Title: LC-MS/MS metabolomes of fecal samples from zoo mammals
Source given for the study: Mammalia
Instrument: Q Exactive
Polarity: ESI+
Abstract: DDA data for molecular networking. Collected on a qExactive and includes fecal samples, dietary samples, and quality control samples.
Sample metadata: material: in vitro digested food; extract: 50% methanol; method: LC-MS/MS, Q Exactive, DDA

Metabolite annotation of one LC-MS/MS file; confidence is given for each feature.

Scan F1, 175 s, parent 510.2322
70.065:4[C4H8N+] 128.032:3[C3H7NNaO3+] 138.053:3[C5H9NNaO2+] 181.074:15[C10H10N2Na+] 207.074:3[C8H12N2NaO3+] 225.084:10[C8H14N2NaO4+] 247.106:4[C11H16N2NaO3+] 258.160:3[C15H20N3O+] 308.137:3[C16H19N3NaO2+] 326.147:14[C16H21N3NaO3+ loss of C8H12N2O3] 377.195:5 380.166:5 405.189:12[C21H26N4NaO3+ loss of C3H7NO3] 423.200:56[C21H28N4NaO4+ loss of C3H5NO2] 424.204:5 448.231:24[C23H31N5NaO3+ loss of CH2O3] 492.222:27[C24H31N5NaO5+ loss of H2O] 510.232:100[precursor]
-> Likely formula C24H33N5O6 ([M+Na]+, ion C24H33N5NaO6+). Confidence 0.99.
Ranked candidates for C24H33N5O6 [M+Na]+: CC(C)C(NC(=O)C(N)Cc1c[nH]c2ccccc12)C(=O)N1CCCC1C(=O)NC(CO)C(=O)O (in silico), p=0.22; not listed, p=0.78

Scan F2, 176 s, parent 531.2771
72.081:8[C4H10N+] 86.096:20[C5H12N+] 88.039:13[C3H6NO2+] 118.086:6[C5H12NO2+] 129.066:6[C5H9N2O2+] 133.061:50[C4H9N2O3+] 143.118:23[C7H15N2O+] 171.113:15[C8H15N2O2+] 209.056:6[C9H9N2O4+] 216.098:5[C8H14N3O4+] 226.082:12[C9H12N3O4+] 227.066:21[C9H11N2O5+] 244.093:79[C9H14N3O5+] 266.077:7[C11H12N3O5+] 283.103:10[C11H15N4O5+] 284.087:28[C11H14N3O6+] 301.114:100[C11H17N4O6+] 351.166:5
-> Likely formula C22H38N6O9 ([M+H]+, ion C22H39N6O9+). Confidence 0.99.

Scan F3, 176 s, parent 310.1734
70.065:3 98.021:3 140.068:12[C5H11NNaO2+ loss of C8H14N2O2] 211.105:100[C8H16N2NaO3+ loss of C5H9NO] 212.108:2 310.173:71[precursor]
-> Likely formula C13H25N3O4 ([M+Na]+, ion C13H25N3NaO4+). Confidence 0.99.

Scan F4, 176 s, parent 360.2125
70.065:24[C4H8N+] 72.081:23[C4H10N+] 84.044:3 86.096:100[C5H12N+] 87.100:3 102.055:10[C4H8NO2+] 116.071:3 118.086:7[C5H12NO2+] 132.102:3 151.075:3 169.134:3 183.113:13[C9H15N2O2+ loss of C7H15NO4] 197.128:7[C10H17N2O2+ loss of C6H13NO4] 201.123:12[C9H17N2O3+ loss of C7H13NO3] 215.139:38[C10H19N2O3+ loss of C6H11NO3] 229.118:27[C10H17N2O4+ loss of C6H13NO2] 243.134:12[C11H19N2O4+ loss of C5H11NO2] 247.111:23
-> Likely formula C16H29N3O6 ([M+H]+, ion C16H30N3O6+). Confidence 0.99.
Ranked candidates for C16H29N3O6 [M+H]+: Ile-Glu-Val, CCC(C)C(N)C(=O)NC(CCC(=O)O)C(=O)NC(C(=O)O)C(C)C, p=0.43; Leu-Glu-Val, CC(C)CC(N)C(=O)NC(CCC(=O)O)C(=O)NC(C(=O)O)C(C)C, p=0.09; not listed, p=0.48

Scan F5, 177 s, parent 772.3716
70.065:68[C4H8N+] 86.096:75[C5H12N+] 148.061:8[C5H10NO4+] 171.113:10[C8H15N2O2+] 173.056:9[C6H9N2O4+] 183.149:98[C10H19N2O+] 211.144:100[C11H19N2O2+] 227.102:17[C10H15N2O4+] 245.077:15[C9H13N2O6+] 261.144:37[C11H21N2O5+] 286.139:35[C12H20N3O5+] 302.097:9 340.187:6 342.129:6 352.150:8[C16H22N3O6+] 358.197:71[C16H28N3O6+] 387.187:8 415.182:8
-> Likely formula C33H53N7O14 ([M+H]+, ion C33H54N7O14+). Confidence 0.94.

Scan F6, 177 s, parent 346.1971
55.055:5[C4H7+] 72.081:100[C4H10N+] 86.096:19[C5H12N+] 88.039:2 132.102:18[C6H14NO2+] 143.118:5[C7H15N2O+] 169.097:21[C8H13N2O2+ loss of C7H15NO4] 187.108:43[C8H15N2O3+ loss of C7H13NO3] 201.123:14[C9H17N2O3+ loss of C6H11NO3] 212.092:6[C10H14NO4+ loss of C5H14N2O2] 215.103:15[C9H15N2O4+ loss of C6H13NO2] 229.118:6[C10H17N2O4+ loss of C5H11NO2] 247.129:25[C10H19N2O5+ loss of C5H9NO]
-> Likely formula C15H27N3O6 ([M+H]+, ion C15H28N3O6+). Confidence 1.00.
Ranked candidates for C15H27N3O6 [M+H]+: Val-Asp-Ile, CCC(C)C(NC(=O)C(CC(=O)O)NC(=O)C(N)C(C)C)C(=O)O, p=0.09; Val-Asp-Leu, CC(C)CC(NC(=O)C(CC(=O)O)NC(=O)C(N)C(C)C)C(=O)O, p=0.07; not listed, p=0.84

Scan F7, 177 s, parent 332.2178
70.065:7[C4H8N+] 72.081:24[C4H10N+] 74.060:28[C3H8NO+] 86.096:98[C5H12N+] 101.071:8[C4H9N2O+] 118.086:9 125.107:7 142.123:31[C8H16NO+ loss of C7H14N2O4] 152.107:13 169.134:14[C9H17N2O+ loss of C6H13NO4] 173.129:100[C8H17N2O2+ loss of C7H13NO3] 183.113:7[C9H15N2O2+ loss of C6H15NO3] 187.144:60[C9H19N2O2+ loss of C6H11NO3] 197.129:5 201.123:19[C9H17N2O3+ loss of C6H13NO2] 215.139:20[C10H19N2O3+ loss of C5H11NO2] 219.134:48[C9H19N2O4+ loss of C6H11NO] 229.119:7
-> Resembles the [M+H]+ spectrum of Thr-Ile (CCC(C)C(NC(=O)C(N)C(C)O)C(=O)O, m/z 233.1496); the precursor differs by +C5H9NO. Likely C15H29N3O5, observed as [M+H]+. The formula is firmer than the structure.

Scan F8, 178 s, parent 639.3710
70.065:21[C4H8N+] 86.096:17[C5H12N+] 126.055:4[C6H8NO2+] 141.102:13[C7H13N2O+] 167.118:2 169.097:18[C8H13N2O2+] 195.113:6[C10H15N2O2+] 199.180:11[C11H23N2O+] 227.175:12[C12H23N2O2+] 245.113:73[C10H17N2O5+] 246.116:3 280.202:3 342.166:100[C15H24N3O6+] 343.168:6 413.203:4
-> Likely formula C30H50N6O9 ([M+H]+, ion C30H51N6O9+). Confidence 0.99.
Ranked candidates for C30H50N6O9 [M+H]+: CCC(C)C(N)C(=O)NC(C(=O)NC(C)C(=O)N1CCCC1C(=O)N1CCCC1C(=O)NC(CCC(=O)O)C(=O)O)C(C)CC (in silico), p=0.08; CCC(C)C(N)C(=O)NC(CC(C)C)C(=O)NC(C)C(=O)N1CCCC1C(=O)N1CCCC1C(=O)NC(CCC(=O)O)C(=O)O (in silico), p=0.03; not listed, p=0.89

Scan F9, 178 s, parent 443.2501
70.065:68[C4H8N+] 72.081:2 86.096:30[C5H12N+] 185.092:28[C8H13N2O3+] 201.123:15[C9H17N2O3+] 213.087:100[C9H13N2O4+] 214.090:3 229.118:7[C10H17N2O4+] 229.153:2 231.170:8[C11H23N2O3+] 280.165:3 326.171:6[C15H24N3O5+ loss of C5H11NO2]
-> Likely formula C20H34N4O7 ([M+H]+, ion C20H35N4O7+). Confidence 1.00.
Ranked candidates for C20H34N4O7 [M+H]+: CC(C)CC(NC(=O)C(CC(=O)O)NC(=O)C1CCCN1)C(=O)NC(C(=O)O)C(C)C (in silico), p=0.06; CCC(C)C(NC(=O)C(CC(=O)O)NC(=O)C1CCCN1)C(=O)NC(C(=O)O)C(C)C (in silico), p=0.04; not listed, p=0.90

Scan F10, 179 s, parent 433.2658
70.065:4[C4H8N+] 86.096:100[C5H12N+] 87.100:3 120.066:2 173.128:17[C8H17N2O2+] 183.113:6[C9H15N2O2+] 201.123:15[C9H17N2O3+] 215.139:3 233.150:7[C10H21N2O4+] 302.171:2
-> Likely formula C19H36N4O7 ([M+H]+, ion C19H37N4O7+). Confidence 0.99.

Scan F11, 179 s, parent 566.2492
70.065:11[C4H8N+] 74.060:9[C3H8NO+] 86.096:100[C5H12N+] 110.071:3 150.058:14[C5H12NO2S+] 175.071:5[C6H11N2O4+] 185.056:4[C7H9N2O4+] 187.144:4 190.053:5[C7H12NO3S+] 203.066:6[C7H11N2O5+] 203.102:11[C8H15N2O4+] 215.139:8[C10H19N2O3+] 223.108:5[C11H15N2O3+] 225.098:4[C9H13N4O3+] 251.105:20[C9H19N2O4S+] 270.144:3 290.161:3 298.139:7[C13H20N3O5+]
-> Ion formula C22H40N5O10S+; adduct and structure open. Confidence 0.97.

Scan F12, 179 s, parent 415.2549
70.065:100[C4H8N+] 72.081:2 86.096:91[C5H12N+] 118.086:3 157.097:35[C7H13N2O2+] 167.082:56[C8H11N2O2+] 173.128:34[C8H17N2O2+] 183.113:2 183.149:2 185.092:78[C8H13N2O3+] 186.096:3 201.123:22[C9H17N2O3+] 229.155:4[C11H21N2O3+ loss of C8H14N2O3] 231.170:19[C11H23N2O3+ loss of C8H12N2O3] 252.171:3 280.165:16[C14H22N3O3+ loss of C5H13NO3] 298.176:6[C14H24N3O4+ loss of C5H11NO2] 316.187:2
-> Likely formula C19H34N4O6 ([M+H]+, ion C19H35N4O6+). Class: Polypeptides. Confidence 1.00.
Ranked candidates for C19H34N4O6 [M+H]+: CCC(C)C(NC(=O)C(CO)NC(=O)C1CCCN1)C(=O)NC(C(=O)O)C(C)C (in silico), p=0.17; CC(C)CC(NC(=O)C(CO)NC(=O)C1CCCN1)C(=O)NC(C(=O)O)C(C)C (in silico), p=0.03; not listed, p=0.80

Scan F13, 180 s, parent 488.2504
70.065:69[C4H8N+] 72.081:5[C4H10N+] 86.096:16[C5H12N+] 129.102:3 130.065:5[C9H8N+] 159.092:4 169.133:2 186.128:7[C13H16N+] 187.087:5[C11H11N2O+] 200.139:4 203.103:100[C8H15N2O4+] 204.106:3 213.138:5[C14H17N2+] 215.139:3 241.133:13[C15H17N2O+] 258.160:20[C15H20N3O+]
-> Ion formula C24H34N5O6+; adduct and structure open. Confidence 1.00.

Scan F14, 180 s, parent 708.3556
70.065:91[C4H8N+] 86.096:88[C5H12N+] 136.076:23[C8H10NO+] 157.097:22[C7H13N2O2+] 167.082:90[C8H11N2O2+] 177.087:31[C6H13N2O4+] 185.092:100[C8H13N2O3+] 201.123:31[C9H17N2O3+] 207.113:35[C11H15N2O2+] 235.108:25[C12H15N2O3+] 252.171:12[C13H22N3O2+] 270.181:16[C13H24N3O3+] 280.165:78[C14H22N3O3+] 290.171:15[C12H24N3O5+] 298.176:35[C14H24N3O4+] 367.197:15[C17H27N4O5+] 385.208:20 474.256:25[C20H36N5O8+]
-> Likely formula C32H49N7O11 ([M+H]+, ion C32H50N7O11+). Confidence 0.92.

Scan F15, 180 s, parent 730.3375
70.065:9[C4H8N+] 413.179:14 425.201:7 441.173:11 459.186:6 496.239:13 526.263:44 554.259:8 572.269:11[C26H39N5NaO8+ loss of C6H10N2O3] 597.300:8 613.296:12 629.288:8 641.289:21[C29H42N6NaO9+ loss of C3H7NO2] 659.300:100[C29H44N6NaO10+ loss of C3H5NO] 660.305:11 700.328:6[C31H47N7NaO10+ loss of CH2O] 712.325:11 730.337:85[precursor]
-> Likely formula C32H49N7O11 ([M+Na]+, ion C32H49N7NaO11+). Class: Polypeptides. Confidence 0.97.

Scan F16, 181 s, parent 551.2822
70.065:8[C4H8N+] 86.096:100[C5H12N+] 120.081:26[C8H10N+] 156.029:5[C6H6NO4+] 173.056:14[C6H9N2O4+] 176.107:18[C11H14NO+] 187.144:10[C9H19N2O2+] 190.082:22[C6H12N3O4+] 211.107:3 215.139:4 221.128:26[C12H17N2O2+] 228.134:8[C10H18N3O3+] 231.113:31[C13H15N2O2+] 249.123:17[C13H17N2O3+] 286.141:4 344.196:4 389.097:7 479.269:4
-> Likely formula C25H38N6O8 ([M+H]+, ion C25H39N6O8+). Confidence 0.99.
Ranked candidates for C25H38N6O8 [M+H]+: CCC(C)C(NC(=O)C(NC(=O)C(N)Cc1ccccc1)C(C)O)C(=O)NC(CC(N)=O)C(=O)NCC(=O)O (in silico), p=0.10; not listed, p=0.90

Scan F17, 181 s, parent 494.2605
74.060:38[C3H8NO+] 84.044:17[C4H6NO+] 86.096:100[C5H12N+] 120.081:51[C8H10N+] 159.077:12[C6H11N2O3+] 169.134:45[C9H17N2O+] 187.144:53[C9H19N2O2+] 189.123:32[C8H17N2O3+] 197.128:20[C10H17N2O2+] 205.097:60[C11H13N2O2+] 215.139:20[C10H19N2O3+] 226.155:19[C11H20N3O2+] 254.150:11[C12H20N3O3+] 260.139:20[C14H18N3O2+] 288.134:57[C15H18N3O3+] 306.145:36[C15H20N3O4+ loss of C8H16N2O3] 329.182:9[C14H25N4O5+ loss of C9H11NO2] 373.223:27
-> Likely formula C23H35N5O7 ([M+H]+, ion C23H36N5O7+). Confidence 1.00.

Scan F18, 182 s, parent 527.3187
70.065:70[C4H8N+] 72.081:10[C4H10N+] 86.096:7[C5H12N+] 101.071:4 141.102:7[C7H13N2O+] 143.118:23[C7H15N2O+] 169.097:16[C8H13N2O2+] 169.134:87[C9H17N2O+] 171.113:37[C8H15N2O2+] 189.123:16[C8H17N2O3+] 197.128:100[C10H17N2O2+] 215.139:11[C10H19N2O3+] 224.139:6[C11H18N3O2+] 229.154:8[C11H21N2O3+] 242.150:12[C11H20N3O3+] 268.165:11[C13H22N3O3+] 286.176:73[C13H24N3O4+] 357.213:6[C16H29N4O5+ loss of C8H14N2O2]
-> Likely formula C24H42N6O7 ([M+H]+, ion C24H43N6O7+). Class: Polypeptides. Confidence 0.95.

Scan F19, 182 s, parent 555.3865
70.065:27[C4H8N+] 72.081:9[C4H10N+] 84.081:6[C5H10N+] 129.102:37[C6H13N2O+] 183.149:7[C10H19N2O+] 197.128:5[C10H17N2O2+] 210.160:5[C11H20N3O+] 211.144:3 227.139:4 228.171:48[C11H22N3O2+] 229.155:100[C11H21N2O3+] 230.158:3 238.155:4 256.165:48[C12H22N3O3+] 309.228:13 310.210:4 327.239:40[C16H31N4O3+] 328.220:9
-> Likely formula C27H50N6O6 ([M+H]+, ion C27H51N6O6+). Confidence 0.99.

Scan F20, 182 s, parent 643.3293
70.065:44[C4H8N+] 86.096:47[C5H12N+] 102.055:3 132.102:10[C6H14NO2+] 171.113:7[C8H15N2O2+] 173.056:7[C6H9N2O4+] 181.097:3 183.149:4[C10H19N2O+] 209.092:7[C10H13N2O3+] 217.082:3 227.102:5[C10H15N2O4+] 229.154:100[C11H21N2O3+] 230.158:5 245.077:8[C9H13N2O6+] 286.139:28[C12H20N3O5+] 302.098:7[C11H16N3O7+] 352.149:3 387.187:5
-> Likely formula C28H46N6O11 ([M+H]+, ion C28H47N6O11+). Class: Polypeptides. Confidence 0.94.

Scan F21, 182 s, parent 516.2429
70.065:4[C4H8N+] 86.096:8[C5H12N+] 173.128:4[C8H17N2O2+] 284.100:4 300.132:10[C14H19N3NaO3+] 327.141:3[C14H24NaO7+ loss of C9H11N5] 328.127:14[C15H19N3NaO4+ loss of C8H16N2O3] 346.137:10[C15H21N3NaO5+ loss of C8H14N2O2] 369.189:9 413.216:40[C20H30N4NaO4+ loss of C3H5NO3] 414.219:4 415.194:3[C19H28N4NaO5+ loss of C4H7NO2] 425.187:6[C16H28N5NaO7+•] 441.210:6[C21H30N4NaO5+ loss of C2H5NO2] 459.221:10[C21H32N4NaO6+ loss of C2H3NO] 472.215:14[C21H31N5NaO6+ loss of C2H4O] 498.232:6[C23H33N5NaO6+ loss of H2O] 516.243:100[precursor]
-> Likely formula C23H35N5O7 ([M+Na]+, ion C23H35N5NaO7+). Confidence 1.00.

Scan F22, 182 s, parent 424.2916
70.065:25[C4H8N+] 72.081:8[C4H10N+] 84.081:11[C5H10N+] 136.076:11[C8H10NO+] 181.133:14[C10H17N2O+] 197.128:7[C10H17N2O2+] 209.128:5[C11H17N2O2+] 210.160:23[C11H20N3O+] 226.155:8[C11H20N3O2+ loss of C10H18N2O2] 236.139:7[C12H18N3O2+ loss of C9H20N2O2] 238.155:6[C12H20N3O2+ loss of C9H18N2O2] 254.150:100[C12H20N3O3+ loss of C9H18N2O] 255.152:6 308.196:13[C16H26N3O3+ loss of C5H12N2O] 309.228:47[C16H29N4O2+ loss of C5H9NO2] 325.223:54[C16H29N4O3+ loss of C5H9NO] 353.218:38[C17H29N4O4+ loss of C4H9N] 424.292:10[precursor]
-> Tentative composition C21H38N5O4+. Confidence 0.50.

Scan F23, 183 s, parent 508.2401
86.096:11[C5H12N+] 87.055:20[C3H7N2O+] 88.039:3 120.081:100[C8H10N+] 132.102:4[C6H14NO2+] 166.087:4[C9H12NO2+] 187.108:9[C8H15N2O3+] 191.118:4 200.139:7[C9H18N3O2+] 212.091:15[C10H14NO4+] 217.097:11[C12H13N2O2+] 229.118:17[C10H17N2O4+] 230.077:8[C8H12N3O5+] 235.108:19[C12H15N2O3+] 246.145:7[C10H20N3O4+] 263.102:31[C13H15N2O4+] 298.140:7[C13H20N3O5+] 378.129:17[C17H20N3O7+ loss of C6H14N2O]
-> Likely formula C23H33N5O8 ([M+H]+, ion C23H34N5O8+). Confidence 0.99.
Ranked candidates for C23H33N5O8 [M+H]+: CC(C)CC(NC(=O)C(CC(N)=O)NC(=O)C(CC(=O)O)NC(=O)C(N)Cc1ccccc1)C(=O)O (in silico), p=0.06; CCC(C)C(NC(=O)C(CC(N)=O)NC(=O)C(CC(=O)O)NC(=O)C(N)Cc1ccccc1)C(=O)O (in silico), p=0.06; not listed, p=0.88

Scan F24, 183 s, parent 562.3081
60.045:31[C2H6NO+] 70.065:7[C4H8N+] 86.096:100[C5H12N+] 102.055:10[C4H8NO2+] 120.066:8[C4H10NO3+] 155.118:15[C8H15N2O+] 173.128:86[C8H17N2O2+] 197.128:22[C10H17N2O2+] 201.123:33[C9H17N2O3+] 215.139:64[C10H19N2O3+] 225.123:40[C11H17N2O3+] 243.134:28[C11H19N2O4+] 284.160:7[C13H22N3O4+] 294.145:44[C14H20N3O4+] 302.171:9[C13H24N3O5+] 312.155:55[C14H22N3O5+] 330.166:14[C14H24N3O6+] 379.233:8
-> Likely formula C24H43N5O10 ([M+H]+, ion C24H44N5O10+). Confidence 0.99.
Ranked candidates for C24H43N5O10 [M+H]+: CCC(C)C(NC(=O)C(CO)NC(=O)C(CC(C)C)NC(=O)C(N)CCC(=O)O)C(=O)NC(C(=O)O)C(C)O (in silico), p=0.06; CC(C)CC(NC(=O)C(N)CCC(=O)O)C(=O)NC(CO)C(=O)NC(CC(C)C)C(=O)NC(C(=O)O)C(C)O (in silico), p=0.05; not listed, p=0.89

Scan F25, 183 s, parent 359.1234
86.096:24[C5H12N+] 106.065:5[C7H8N+] 120.081:8[C8H10N+] 124.039:4[C6H6NO2+] 131.049:4[C9H7O+] 132.044:3[C8H6NO+] 132.102:5 143.118:5 150.055:11[C8H8NO2+] 171.113:5 189.123:5 194.045:8[C9H8NO4+ loss of C9H11NO2] 223.123:19[C15H15N2+ loss of C3H4O6] 267.113:5[C16H15N2O2+ loss of C2H4O4] 269.128:10[C16H17N2O2+ loss of C2H2O4] 313.118:14[C17H17N2O4+ loss of CH2O2] 315.133:14[C17H19N2O4+ loss of CO2] 359.123:100[precursor]
-> Likely formula C18H18N2O6 ([M+H]+, ion C18H19N2O6+). Confidence 0.87.
Ranked candidates for C18H18N2O6 [M+H]+: O=C(O)C1=NC(C(=O)O)CC(C=CNC(Cc2ccccc2)C(=O)O)=C1 (in silico), p=0.22; not listed, p=0.78

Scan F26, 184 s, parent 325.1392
70.065:2[C4H8N+] 86.096:6[C5H12N+] 106.065:5[C7H8N+] 122.084:2[C7H10N2+•] 124.039:4[C6H6NO2+] 132.044:3[C8H6NO+ loss of C7H15NO5] 133.076:3[C8H9N2+ loss of C7H12O6] 150.055:8[C8H8NO2+ loss of C7H13NO4] 166.073:2[C8H10N2O2+•] 189.139:2[C12H17N2+ loss of C3H4O6] 191.154:4[C12H19N2+ loss of C3H2O6] 194.045:6[C9H8NO4+ loss of C6H13NO2] 207.149:13[C12H19N2O+ loss of C3H2O5] 233.128:3[C13H17N2O2+ loss of C2H4O4] 235.144:12[C13H19N2O2+ loss of C2H2O4] 279.134:10[C14H19N2O4+ loss of CH2O2] 281.149:11[C14H21N2O4+ loss of CO2] 325.139:100[precursor]
-> Likely formula C15H20N2O6 ([M+H]+, ion C15H21N2O6+). Confidence 0.97.
Ranked candidates for C15H20N2O6 [M+H]+: CCC(C)C(N=CC=C1C=C(C(=O)O)NC(C(=O)O)C1)C(=O)O, p=0.24; CC(C)CC(N=CC=C1C=C(C(=O)O)NC(C(=O)O)C1)C(=O)O, p=0.16; CCCCC(N=CC=C1C=C(C(=O)O)NC(C(=O)O)C1)C(=O)O, p=0.05; not listed, p=0.55

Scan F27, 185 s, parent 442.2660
70.065:84[C4H8N+] 72.081:15[C4H10N+] 86.096:44[C5H12N+] 141.102:5[C7H13N2O+] 143.118:7[C7H15N2O+] 169.097:8[C8H13N2O2+] 169.134:8[C9H17N2O+] 171.113:6[C8H15N2O2+] 183.149:8[C10H19N2O+] 185.092:7[C8H13N2O3+] 186.124:32[C8H16N3O2+] 213.087:22[C9H13N2O4+] 214.118:5[C9H16N3O3+] 215.138:5[C10H19N2O3+] 228.135:6[C10H18N3O3+] 229.155:100[C11H21N2O3+] 230.159:4 311.171:4
-> Likely formula C20H35N5O6 ([M+H]+, ion C20H36N5O6+). Confidence 0.97.
Ranked candidates for C20H35N5O6 [M+H]+: CCC(C)C(NC(=O)C1CCCN1C(=O)C(NC(=O)C(N)CC(N)=O)C(C)C)C(=O)O (in silico), p=0.10; CC(C)CC(NC(=O)C1CCCN1C(=O)C(NC(=O)C(N)CC(N)=O)C(C)C)C(=O)O (in silico), p=0.05; not listed, p=0.85

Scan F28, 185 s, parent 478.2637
70.065:7[C4H8N+] 86.096:5[C5H12N+] 236.136:2 282.142:14[C11H21N3NaO4+ loss of C10H16N2O2] 379.195:100[C16H28N4NaO5+ loss of C5H9NO] 380.199:7 478.264:77[precursor]
-> Likely formula C21H37N5O6 ([M+Na]+, ion C21H37N5NaO6+). Confidence 0.99.

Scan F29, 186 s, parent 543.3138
70.065:45[C4H8N+] 72.081:5[C4H10N+] 84.081:10[C5H10N+] 86.096:42[C5H12N+] 120.081:9[C8H10N+] 177.102:17[C10H13N2O+] 178.106:7 183.113:4[C9H15N2O2+] 183.149:4[C10H19N2O+] 185.092:5[C8H13N2O3+] 200.139:100[C9H18N3O2+] 203.102:52[C8H15N2O4+] 228.134:60[C10H18N3O3+] 229.157:5 282.181:4[C14H24N3O3+] 295.140:6[C13H19N4O4+] 341.216:5[C15H33O8+] 429.174:7
-> Likely formula C24H42N6O8 ([M+H]+, ion C24H43N6O8+). Class: Polypeptides. Confidence 0.97.
